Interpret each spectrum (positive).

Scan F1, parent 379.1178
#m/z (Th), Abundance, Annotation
379.118, 25, C22H19O6+ precursor
286.079, 13, 
285.075, 68, C16H13O5+ loss of C6H6O
274.079, 6, 
273.075, 36, C15H13O5+
191.034, 7, C10H7O4+
184.032, 9, 
183.029, 100, C8H7O5+
166.022, 7, 
165.018, 70, C8H5O4+
153.018, 7, C7H5O4+
147.044, 6, C9H7O2+
126.022, 10, 
107.049, 25, C7H7O+
Call: Likely formula C22H18O6 ([M+H]+, ion C22H19O6+). Class: Diarylheptanoids. (p = 1.00). It comes off at 4.3 min.
Structure candidates for C22H18O6 [M+H]+, most likely first: Phelligrin A, O=C1CC(c2ccc(O)cc2)Oc2cc(O)c(Cc3ccccc3O)c(O)c21, p=0.13; O=C1CC(c2ccc(O)cc2)Oc2c(Cc3ccccc3O)c(O)cc(O)c21 (in silico), p=0.04; none of these, p=0.83

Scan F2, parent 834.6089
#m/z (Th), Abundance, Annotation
426.321, 6, C24H44NO5+
391.284, 5, C24H39O4+
374.277, 27, 
373.273, 100, C24H37O3+
356.266, 14, 
355.263, 54, C24H35O2+
337.252, 5, C24H33O+
261.184, 4, 
247.169, 6, C16H23O2+
231.174, 4, 
213.164, 4, C16H21+
161.132, 4, C12H17+
159.117, 5, C12H15+
147.117, 4, C11H15+
Call: The ion is C48H84NO10+. (p = 0.95). It comes off at 4.3 min.

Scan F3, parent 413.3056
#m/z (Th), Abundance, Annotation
413.305, 100, C27H41O3+ precursor
396.298, 36, 
395.294, 90, C27H39O2+ loss of H2O
303.231, 35, C20H31O2+
229.159, 37, C16H21O+
161.135, 37, 
159.117, 51, C12H15+
133.101, 50, C10H13+
119.086, 35, C9H11+
109.101, 39, C8H13+
107.085, 36, C8H11+
97.101, 46, C7H13+
95.085, 50, C7H11+
81.070, 35, C6H9+
Call: The ion is C27H41O3+. Class: Steroids and steroid derivatives. (p = 0.99). It comes off at 4.4 min.

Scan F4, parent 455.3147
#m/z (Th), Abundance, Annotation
437.305, 40, C29H41O3+ loss of H2O
187.151, 56, 
185.133, 35, C14H17+
175.151, 46, 
173.133, 37, C13H17+
163.148, 50, C12H19+
161.132, 34, C12H17+
159.117, 100, C12H15+
147.117, 34, C11H15+
121.103, 43, 
119.086, 36, C9H11+
107.087, 40, C8H11+
95.085, 65, C7H11+
81.070, 41, C6H9+
Call: The ion is C29H43O4+. (p = 1.00). It comes off at 4.4 min.

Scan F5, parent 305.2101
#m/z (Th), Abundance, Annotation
305.210, 45, C19H29O3+ precursor
235.133, 59, C14H19O3+ loss of C5H10
229.195, 21, C17H25+ loss of C2H4O3
224.139, 15, 
223.133, 100, C13H19O3+ loss of C6H10
205.122, 22, C13H17O2+
159.117, 40, C12H15+
153.091, 22, C9H13O2+
149.133, 37, C11H17+
147.117, 55, C11H15+
135.117, 46, C10H15+
125.096, 53, C8H13O+
107.086, 25, C8H11+
95.085, 22, C7H11+
Call: The ion is C19H29O3+. (p = 1.00). It comes off at 4.4 min.

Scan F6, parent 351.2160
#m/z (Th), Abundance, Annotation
335.190, 25, 
306.219, 24, 
305.210, 100, C19H29O3+ loss of CH2O2
289.180, 51, C18H25O3+ loss of C2H6O2
287.200, 49, C19H27O2+ loss of CH2O2 + H2O
271.171, 20, C18H23O2+ loss of C2H8O3
259.209, 20, 
159.117, 23, C12H15+
157.103, 25, 
149.132, 34, C11H17+
135.117, 33, C10H15+
107.085, 25, C8H11+
95.086, 23, C7H11+
81.070, 21, C6H9+
Call: Likely formula C20H30O5 ([M+H]+, ion C20H31O5+). (p = 0.94). It comes off at 4.4 min.

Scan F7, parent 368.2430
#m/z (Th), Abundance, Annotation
306.213, 29, 
305.210, 100, C19H29O3+ loss of CH5NO2
287.200, 19, C19H27O2+ loss of CH7NO3
223.133, 18, C13H19O3+
167.109, 16, 
159.117, 11, C12H15+
147.117, 11, C11H15+
135.117, 15, C10H15+
109.102, 12, C8H13+
107.086, 17, C8H11+
105.071, 13, C8H9+
95.086, 13, C7H11+
81.070, 15, C6H9+
69.070, 11, C5H9+
Call: Likely formula C20H30O5 ([M+NH4]+, ion C20H34NO5+). (p = 0.95). It comes off at 4.4 min.

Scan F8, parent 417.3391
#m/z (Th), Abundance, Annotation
417.338, 43, C27H45O3+ precursor
399.328, 72, C27H43O2+ loss of H2O
381.317, 86, C27H41O+ loss of 2 H2O
161.132, 50, C12H17+
159.117, 58, C12H15+
147.117, 58, C11H15+
145.101, 50, C11H13+
135.117, 51, C10H15+
133.101, 46, C10H13+
121.101, 54, C9H13+
109.101, 84, C8H13+
107.085, 57, C8H11+
95.086, 85, C7H11+
81.070, 100, C6H9+
Call: The ion is C27H45O3+. Class: Steroids and steroid derivatives. (p = 1.00). It comes off at 4.5 min.
Structure candidates for C27H44O3 [M+H]+, most likely first: Secalciferol, C=C1CCC(O)CC1=CC=C1CCCC2(C)C1CCC2C(C)CCC(O)C(C)(C)O, p=0.20; C=C1CCC(O)CC1=CC=C1CCCC2(C)C1CCC2C(C)CCCC(C)(O)CO, p=0.08; Calcitriol, C=C1C(=CC=C2CCCC3(C)C2CCC3C(C)CCCC(C)(C)O)CC(O)CC1O, p=0.05; none of these, p=0.67

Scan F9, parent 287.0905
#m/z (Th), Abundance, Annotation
287.091, 100, C16H15O5+ precursor
185.045, 5, 
168.037, 8, 
167.034, 78, C8H7O4+
148.047, 6, 
147.044, 59, C9H7O2+
123.044, 2, C7H7O2+
119.049, 4, C8H7O+
107.049, 2, C7H7O+
95.085, 2, 
81.070, 2, 
Call: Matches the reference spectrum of Sakuranetin. Formula C16H14O5, ion [M+H]+, structure O=C1CC(c2ccc(O)cc2)Oc2cc(OC)cc(O)c21. Isomers are not excluded. It comes off at 4.5 min.

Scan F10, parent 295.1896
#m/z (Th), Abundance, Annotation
277.220, 34, 
277.184, 44, 
180.102, 45, 
166.086, 53, 
154.076, 37, 
137.060, 100, C8H9O2+
135.117, 25, C10H15+
131.075, 17, 
126.091, 24, 
121.101, 31, C9H13+
95.086, 22, C7H11+
93.070, 17, C7H9+
81.070, 27, C6H9+
67.055, 17, C5H7+
Call: The ion is C17H27O4+. (p = 0.98). It comes off at 4.5 min.
Structure candidates for C17H26O4 [M+H]+, most likely first: 6-Gingerol, CCCCCC(O)CC(=O)CCc1ccc(O)c(OC)c1, p=0.11; none of these, p=0.89

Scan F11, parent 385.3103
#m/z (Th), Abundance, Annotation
385.309, 38, C26H41O2+ precursor
369.242, 47, 
368.302, 35, 
367.299, 100, C26H39O+ loss of H2O
349.288, 64, C26H37+ loss of 2 H2O
187.148, 32, C14H19+
159.119, 36, 
145.101, 39, C11H13+
119.086, 34, C9H11+
113.096, 93, C7H13O+
109.101, 41, C8H13+
107.085, 32, C8H11+
95.085, 61, C7H11+
81.070, 39, C6H9+
Call: The ion is C26H41O2+. Class: Steroids and steroid derivatives. (p = 0.99). It comes off at 4.5 min.
Structure candidates for C26H44O4 [M+H-2H2O]+, most likely first: CCC(=O)CCC(C)C1CCC2C3C(O)CC4CC(O)CCC4(C)C3CC(O)C12C, p=0.42; CCC(=O)CCC(C)C1CCC2C3CC(O)C4CC(O)CCC4(C)C3CC(O)C12C, p=0.05; CC(=O)CCC(C)C1CCC2C3C(O)CC4(C)CC(O)CCC4(C)C3CC(O)C12C, p=0.04; CCC(=O)CCC(C)C1CCC2C3CC(O)C4(O)CC(O)CCC4(C)C3CCC12C (in silico), p=0.03; none of these, p=0.46

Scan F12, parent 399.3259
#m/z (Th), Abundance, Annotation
399.326, 76, C27H43O2+ precursor
381.316, 73, C27H41O+ loss of H2O
161.132, 46, C12H17+
159.117, 52, C12H15+
147.117, 41, C11H15+
145.101, 42, C11H13+
135.117, 39, C10H15+
133.101, 42, C10H13+
121.101, 41, C9H13+
119.086, 37, C9H11+
109.101, 66, C8H13+
107.085, 50, C8H11+
95.085, 66, C7H11+
81.070, 100, C6H9+
Call: Ion formula probably C27H43O2+. (p = 0.80). It comes off at 4.5 min.

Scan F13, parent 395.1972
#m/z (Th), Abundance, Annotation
395.197, 27, C23H27N2O4+ precursor
290.157, 21, 
289.154, 100, C16H21N2O3+
288.146, 10, 
273.123, 4, 
272.125, 4, 
271.144, 9, C16H19N2O2+
230.137, 6, 
229.133, 33, C14H17N2O+
157.101, 8, C12H13+
152.071, 6, C8H10NO2+
145.101, 4, 
107.049, 31, C7H7O+
81.070, 11, C6H9+
Call: Likely formula C23H26N2O4 ([M+H]+, ion C23H27N2O4+). (p = 0.95). It comes off at 4.5 min.

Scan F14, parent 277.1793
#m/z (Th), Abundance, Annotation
259.132, 23, 
231.138, 38, C15H19O2+ loss of C2H6O
225.132, 23, 
137.060, 100, C8H9O2+
135.117, 33, C10H15+
121.101, 50, C9H13+
109.101, 30, C8H13+
107.086, 25, C8H11+
105.070, 24, C8H9+
95.086, 56, C7H11+
93.070, 39, C7H9+
91.054, 24, C7H7+
81.070, 67, C6H9+
67.055, 38, C5H7+
Call: The ion is C17H25O3+. (p = 1.00). It comes off at 4.5 min.
Structure candidates for C17H24O3 [M+H]+, most likely first: shogaol, CCCCCC=CC(=O)CCc1ccc(O)c(OC)c1, p=0.15; none of these, p=0.85

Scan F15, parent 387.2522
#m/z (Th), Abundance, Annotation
387.253, 27, C24H35O4+ precursor
371.256, 11, 
370.246, 32, 
369.242, 100, C24H33O3+ loss of H2O
353.247, 12, 
351.232, 14, C24H31O2+ loss of 2 H2O
311.200, 40, C21H27O2+ loss of C3H8O2
210.140, 13, 
197.133, 15, C15H17+
183.117, 18, C14H15+
173.096, 22, C12H13O+
155.086, 25, C12H11+
97.065, 16, C6H9O+
95.086, 11, C7H11+
Call: The ion is C24H35O4+. (p = 1.00). It comes off at 4.5 min.
Structure candidates, most likely first: 12alpha-hydroxy-3-oxochola-4,6-dien-24-oate, CC(CCC(=O)O)C1CCC2C3C=CC4=CC(=O)CCC4(C)C3CC(O)C12C as [M+H]+, p=0.30; 7alpha,12alpha-dihydroxy-3-oxochol-4-en-24-oate, CC(CCC(=O)O)C1CCC2C3C(O)CC4=CC(=O)CCC4(C)C3CC(O)C12C as [M+H-H2O]+, p=0.05; none of these, p=0.65

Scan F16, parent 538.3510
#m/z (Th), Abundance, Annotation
521.345, 3, 
520.340, 8, C26H51NO7P+ loss of H2O
185.077, 6, 
184.073, 100, C5H15NO4P+
125.000, 4, C2H6O4P+
104.107, 32, C5H14NO+
86.096, 11, C5H12N+
60.081, 3, 
Call: Lipid LPC 18:1;O (C26H52NO8P, [M+H]+); chains and positions are not fixed. (p = 0.91). It comes off at 4.5 min.

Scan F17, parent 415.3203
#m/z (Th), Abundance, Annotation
415.320, 16, C27H43O3+ precursor
398.313, 35, 
397.310, 100, C27H41O2+ loss of H2O
255.210, 12, C19H27+
227.179, 12, C17H23+
213.164, 16, C16H21+
159.117, 16, C12H15+
147.117, 13, C11H15+
145.101, 18, C11H13+
133.101, 12, C10H13+
107.085, 15, C8H11+
105.070, 11, C8H9+
95.085, 16, C7H11+
81.070, 13, C6H9+
Call: The ion is C27H43O3+. Class: Steroids and steroid derivatives. (p = 1.00). It comes off at 4.6 min.

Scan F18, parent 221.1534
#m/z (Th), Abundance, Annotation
221.154, 66, C14H21O2+ precursor
203.143, 33, C14H19O+ loss of H2O
185.133, 25, C14H17+ loss of 2 H2O
176.146, 17, 
175.149, 15, C13H19+ loss of CH2O2
161.132, 100, C12H17+ loss of C2H4O2
159.117, 21, C12H15+ loss of C2H6O2
121.101, 17, C9H13+
119.086, 20, C9H11+
107.086, 49, C8H11+
105.070, 18, C8H9+
95.085, 22, C7H11+
93.070, 25, C7H9+
81.070, 29, C6H9+
Call: The ion is C14H21O2+. (p = 1.00). It comes off at 4.6 min.

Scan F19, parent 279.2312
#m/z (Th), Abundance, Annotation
147.117, 24, C11H15+
135.117, 31, C10H15+
133.101, 21, C10H13+
123.117, 30, C9H15+
121.101, 31, C9H13+
109.101, 53, C8H13+
107.085, 23, C8H11+
97.101, 35, C7H13+
95.085, 93, C7H11+
93.070, 23, C7H9+
83.086, 38, C6H11+
81.070, 100, C6H9+
69.070, 45, C5H9+
67.054, 62, C5H7+
Call: The ion is C18H31O2+. Class: Fatty Acyls. (p = 1.00). It comes off at 4.6 min.

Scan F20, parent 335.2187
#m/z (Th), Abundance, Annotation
317.210, 52, C20H29O3+ loss of H2O
289.215, 70, C19H29O2+ loss of CH2O2
271.205, 100, C19H27O+ loss of CH2O2 + H2O
253.195, 51, C19H25+ loss of CH6O4
163.112, 70, C11H15O+
147.117, 53, C11H15+
145.101, 64, C11H13+
121.101, 64, C9H13+
119.086, 43, C9H11+
109.101, 41, C8H13+
99.080, 39, 
95.085, 48, 
93.070, 38, 
81.070, 53, 
Call: [M+H]+ of C20H30O4; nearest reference C=CC1(C)CC(O)C2(CCC3C(C)(C(=O)O)CCCC3(C)C2=O)C1, or a close isomer. It comes off at 4.6 min.

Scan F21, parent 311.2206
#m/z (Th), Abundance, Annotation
293.210, 100, C18H29O3+ loss of H2O
275.200, 68, C18H27O2+ loss of 2 H2O
249.143, 47, 
240.138, 40, 
237.112, 64, 
209.117, 58, C12H17O3+
121.103, 45, 
119.086, 39, C9H11+
109.101, 62, C8H13+
107.086, 46, C8H11+
95.085, 87, C7H11+
93.070, 44, C7H9+
81.070, 80, C6H9+
67.054, 45, C5H7+
Call: Ion formula probably C18H31O4+. (p = 0.75). It comes off at 4.6 min.

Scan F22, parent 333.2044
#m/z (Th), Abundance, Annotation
333.205, 89, C20H29O4+ precursor
316.198, 23, 
315.195, 75, C20H27O3+ loss of H2O
297.184, 52, C20H25O2+ loss of 2 H2O
288.203, 25, 
287.200, 100, C19H27O2+ loss of CH2O2
269.189, 52, C19H25O+ loss of CH2O2 + H2O
241.195, 26, C18H25+ loss of C2H4O4
149.132, 67, C11H17+
135.117, 45, C10H15+
121.101, 26, C9H13+
109.101, 24, C8H13+
107.085, 23, C8H11+
95.085, 23, C7H11+
Call: Likely formula C20H28O4 ([M+H]+, ion C20H29O4+). (p = 0.92). It comes off at 4.7 min.
Structure candidates for C20H28O4 [M+H]+, most likely first: pinusolidic acid, C=C1CCC2C(C)(C(=O)O)CCCC2(C)C1CCC1=CCOC1=O, p=0.27; CC1CCC2C3(C)CCCC2(OC3=O)C1(C)CCC1=CC(=O)OC1, p=0.07; none of these, p=0.66

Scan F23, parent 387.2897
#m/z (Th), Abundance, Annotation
371.257, 63, C24H35O3+ loss of CH4
370.282, 32, 
369.279, 100, C25H37O2+ loss of H2O
353.247, 82, C24H33O2+ loss of CH6O
337.252, 31, C24H33O+ loss of CH6O2
335.236, 35, C24H31O+ loss of CH8O2
173.132, 26, C13H17+
161.132, 42, C12H17+
159.117, 56, C12H15+
147.117, 36, C11H15+
133.101, 26, C10H13+
126.022, 71, 
95.085, 31, C7H11+
81.070, 36, C6H9+
Call: The ion is C25H39O3+. Class: Steroids and steroid derivatives. (p = 0.99). It comes off at 4.7 min.
Structure candidates, most likely first: COC(=O)CCC(C)C1CCC2C3CC(=O)C4CC=CCC4(C)C3CCC12C as [M+H]+, p=0.07; COC(=O)CCC(C)C1CCC2C3C(O)C(O)C4CC(O)CCC4(C)C3CCC12C as [M+H-2H2O]+, p=0.04; COC(=O)CCC(C)C1CCC2C3C=CC4CC(=O)CCC4(C)C3CCC12C as [M+H]+, p=0.04; none of these, p=0.85

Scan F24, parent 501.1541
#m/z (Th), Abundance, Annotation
407.112, 27, C23H19O7+ loss of C6H6O
395.112, 18, C22H19O7+
313.069, 27, C17H13O6+
301.070, 11, C16H13O6+
289.070, 9, C15H13O6+
271.059, 15, C15H11O5+
259.059, 8, C14H11O5+
195.029, 34, C9H7O5+
183.029, 8, C8H7O5+
177.018, 7, C9H5O4+
165.018, 7, C8H5O4+
151.039, 9, C8H7O3+
108.052, 8, 
107.049, 100, C7H7O+
Call: Likely formula C29H24O8 ([M+H]+, ion C29H25O8+). (p = 0.95). It comes off at 4.7 min.
Structure candidates for C29H24O8 [M+H]+, most likely first: gericudranin D, O=C1c2c(O)c(Cc3ccc(O)cc3)c(O)c(Cc3ccc(O)cc3)c2OC(c2ccc(O)cc2)C1O, p=0.13; none of these, p=0.87

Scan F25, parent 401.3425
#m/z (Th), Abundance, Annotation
383.331, 32, C27H43O+ loss of H2O
278.219, 18, 
277.215, 100, C18H29O2+
135.117, 30, C10H15+
133.103, 15, 
126.022, 61, 
121.101, 35, C9H13+
119.086, 17, C9H11+
109.102, 18, C8H13+
107.085, 21, C8H11+
95.086, 32, C7H11+
93.070, 22, C7H9+
81.070, 38, C6H9+
67.054, 23, C5H7+
Call: The ion is C27H45O2+. (p = 1.00). It comes off at 4.7 min.

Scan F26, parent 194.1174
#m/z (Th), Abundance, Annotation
194.118, 100, C11H16NO2+ precursor
149.133, 6, 
136.050, 6, 
135.118, 6, 
135.044, 51, C8H7O2+ loss of C3H9N
133.103, 4, 
109.101, 8, C8H13+ loss of C3H3NO2
107.087, 4, C8H11+ loss of C3H5NO2
95.086, 7, C7H11+ loss of C4H5NO2
93.070, 7, C7H9+
81.070, 8, C6H9+
67.055, 4, C5H7+
58.066, 19, C3H8N+
57.071, 5, C4H9+
Call: The ion is C11H16NO2+. (p = 1.00). It comes off at 4.7 min.
Structure candidates for C11H16NO2 [M]+, most likely first: (4-carboxyphenyl)methyl-trimethylazanium, C[N+](C)(C)Cc1ccc(C(=O)O)cc1, p=0.30; none of these, p=0.70

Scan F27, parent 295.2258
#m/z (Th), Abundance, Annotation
277.220, 56, 
233.133, 45, 
145.101, 42, C11H13+
135.119, 36, 
133.065, 100, C9H9O+
121.101, 52, C9H13+
109.101, 46, C8H13+
107.086, 49, C8H11+
95.085, 72, C7H11+
93.070, 52, C7H9+
81.070, 57, C6H9+
71.086, 54, C5H11+
69.070, 37, C5H9+
67.055, 44, C5H7+
Call: Likely formula C18H30O3 ([M+H]+, ion C18H31O3+). (p = 0.88). It comes off at 4.7 min.

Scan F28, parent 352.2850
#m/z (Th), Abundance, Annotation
352.284, 32, C21H38NO3+ precursor
318.250, 28, 
317.247, 91, C21H33O2+ loss of H2O + NH3
300.244, 30, 
299.236, 100, C21H31O+ loss of 2 H2O + NH3
281.225, 42, C21H29+ loss of H9NO3
159.119, 22, 
151.112, 27, C10H15O+
145.102, 22, C11H13+
107.085, 20, C8H11+
95.085, 33, C7H11+
93.070, 22, C7H9+
85.065, 24, C5H9O+
81.070, 35, C6H9+
Call: Likely formula C21H34O3 ([M+NH4]+, ion C21H38NO3+). Class: Steroids and steroid derivatives. (p = 0.90). It comes off at 4.7 min.
Structure candidates for C21H34O3 [M+NH4]+, most likely first: 5alpha-pregnan-3alpha,11beta-diol-20-one, CC(=O)C1CCC2C3CCC4CC(O)CCC4(C)C3C(O)CC12C, p=0.14; CC(=O)C1CCC2C3CC(O)C4CC(O)CCC4(C)C3CCC12C, p=0.10; 3alpha,12alpha-Dihydroxy-5beta-pregnan-20-one, CC(=O)C1CCC2C3CCC4CC(O)CCC4(C)C3CC(O)C12C, p=0.04; CC(=O)C1(O)CCC2C3CCC4CC(O)CCC4(C)C3CCC21C, p=0.04; none of these, p=0.68

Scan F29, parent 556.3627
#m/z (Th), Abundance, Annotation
521.346, 18, 
520.342, 40, C33H46NO4+ loss of 2 H2O
340.271, 10, 
339.268, 28, C24H35O+
321.257, 21, C24H33+
215.179, 11, C16H23+
211.148, 8, C16H19+
183.085, 13, 
182.081, 100, C9H12NO3+
165.055, 45, C9H9O3+
161.132, 9, C12H17+
136.076, 49, C8H10NO+
135.117, 8, C10H15+
81.070, 8, C6H9+
Call: Neutral formula C33H49NO6 ([M+H]+); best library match Tyr-DCA, SMILES CC(CCC(=O)NC(Cc1ccc(O)cc1)C(=O)O)C1CCC2C3CCC4CC(O)CCC4(C)C3CC(O)C12C. Could also be Tyr-HDCA (CC(CCC(=O)NC(Cc1ccc(O)cc1)C(=O)O)C1CCC2C3CC(O)C4CC(O)CCC4(C)C3CCC12C). It comes off at 4.8 min.

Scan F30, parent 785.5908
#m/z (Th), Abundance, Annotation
375.287, 10, C24H39O3+
374.277, 9, 
358.282, 28, 
357.278, 100, C24H37O2+
356.266, 10, 
355.263, 9, C24H35O2+
339.268, 21, C24H35O+
310.260, 8, 
309.256, 8, C23H33+
161.132, 10, C12H17+
149.132, 8, C11H17+
147.117, 9, C11H15+
135.117, 16, C10H15+
121.101, 8, C9H13+
Call: The ion is C48H81O8+. Class: Steroids and steroid derivatives. (p = 1.00). It comes off at 4.8 min.
Structure candidates for C24H40O4 [2M+H]+, most likely first: Deoxycholic acid, CC(CCC(=O)O)C1CCC2C3CCC4CC(O)CCC4(C)C3CC(O)C12C, p=0.30; ChenoDeoxyCholic acid, CC(CCC(=O)O)C1CCC2C3C(O)CC4CC(O)CCC4(C)C3CCC12C, p=0.13; Hyodeoxycholic acid, CC(CCC(=O)O)C1CCC2C3CC(O)C4CC(O)CCC4(C)C3CCC12C, p=0.05; CC(CCC(=O)O)C1CCC2C3CCC4CC(O)CCC4(C)C3C(O)CC12C, p=0.04; 1beta,3alpha-Dihydroxy-5beta-cholan-24-oic Acid, CC(CCC(=O)O)C1CCC2C3CCC4CC(O)CC(O)C4(C)C3CCC12C, p=0.03; none of these, p=0.45

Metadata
Organism: Mus musculus
Mass spectrometer: Q-Exactive
Preparation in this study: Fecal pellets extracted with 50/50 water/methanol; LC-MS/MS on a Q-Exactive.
Material: feces
Extract: 50/50 water/methanol
Dose: 8 weeks
Cage: 3
Genotype: LDLR knockout
Medium: high-fat diet
Time: collection 15
Treatment: room air control
Setting: On counter
Latitude and longitude as deposited: 32.84 N, 117.26 W
Title: Mouse Fecal Metabolites
